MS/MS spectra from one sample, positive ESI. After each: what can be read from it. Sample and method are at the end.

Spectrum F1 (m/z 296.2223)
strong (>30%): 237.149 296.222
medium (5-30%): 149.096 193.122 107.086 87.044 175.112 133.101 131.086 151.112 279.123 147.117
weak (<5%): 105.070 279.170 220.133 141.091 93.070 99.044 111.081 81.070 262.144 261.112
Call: C17H30NO3+; most likely C17H30NO3 as [M]+. No structure assigned. Retention time: 295 s.
Peak formulas, by exact mass: m/z 296.222 precursor; m/z 237.149 C14H21O3+ loss of C3H9N; m/z 193.122 C12H17O2+; m/z 151.112 C10H15O+; m/z 147.117 C11H15+; m/z 141.091 C8H13O2+; m/z 107.086 C8H11+; m/z 105.070 C8H9+; m/z 87.044 C4H7O2+

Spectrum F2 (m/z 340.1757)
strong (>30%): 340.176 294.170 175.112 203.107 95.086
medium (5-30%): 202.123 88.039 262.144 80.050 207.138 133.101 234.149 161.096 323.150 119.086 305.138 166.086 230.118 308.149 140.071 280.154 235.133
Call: Composition C17H26NO6+; not identified further. Retention time: 295 s.
Peak formulas, by exact mass: m/z 340.176 precursor; m/z 323.150 C17H23O6+ loss of NH3; m/z 308.149 C16H22NO5+ loss of CH4O; m/z 305.138 C17H21O5+ loss of H2O + NH3; m/z 294.170 C16H24NO4+ loss of CH2O2; m/z 280.154 C15H22NO4+ loss of C2H4O2; m/z 262.144 C15H20NO3+ loss of C2H6O3; m/z 235.133 C14H19O3+; m/z 234.149 C14H20NO2+; m/z 230.118 C14H16NO2+; m/z 207.138 C13H19O2+; m/z 203.107 C13H15O2+; m/z 202.123 C13H16NO+; m/z 175.112 C12H15O+; m/z 166.086 C9H12NO2+; m/z 161.096 C11H13O+; m/z 140.071 C7H10NO2+; m/z 119.086 C9H11+; m/z 95.086 C7H11+; m/z 88.039 C3H6NO2+; m/z 80.050 C5H6N+

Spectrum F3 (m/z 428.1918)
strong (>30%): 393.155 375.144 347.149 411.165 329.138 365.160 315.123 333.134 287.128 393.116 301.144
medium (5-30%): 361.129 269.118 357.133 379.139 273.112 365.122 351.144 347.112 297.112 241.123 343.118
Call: C20H30NO9+; most likely C20H26O9 as [M+NH4]+. No structure assigned. Retention time: 296 s.
Peak formulas, by exact mass: m/z 411.165 C20H27O9+ loss of NH3; m/z 393.155 C20H25O8+ loss of H2O + NH3; m/z 379.139 C19H23O8+ loss of CH7NO; m/z 375.144 C20H23O7+ loss of 2 H2O + NH3; m/z 365.160 C19H25O7+ loss of CH5NO2; m/z 361.129 C19H21O7+ loss of CH9NO2; m/z 357.133 C20H21O6+ loss of H9NO3; m/z 351.144 C18H23O7+ loss of C2H7NO2; m/z 347.149 C19H23O6+ loss of CH7NO3; m/z 347.112 C18H19O7+ loss of C2H11NO2; m/z 343.118 C19H19O6+ loss of CH11NO3; m/z 333.134 C18H21O6+ loss of C2H9NO3; m/z 329.138 C19H21O5+ loss of CH9NO4; m/z 315.123 C18H19O5+; m/z 301.144 C18H21O4+; m/z 297.112 C18H17O4+; m/z 287.128 C17H19O4+; m/z 269.118 C17H17O3+

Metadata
Source given for the study: Ocean Environmental Samples
MS platform: Q Exactive
Study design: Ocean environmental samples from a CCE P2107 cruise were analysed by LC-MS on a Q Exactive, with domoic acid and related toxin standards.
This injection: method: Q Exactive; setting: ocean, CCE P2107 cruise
Title: 220420 CCEP2107JA EnvMetabOrbi
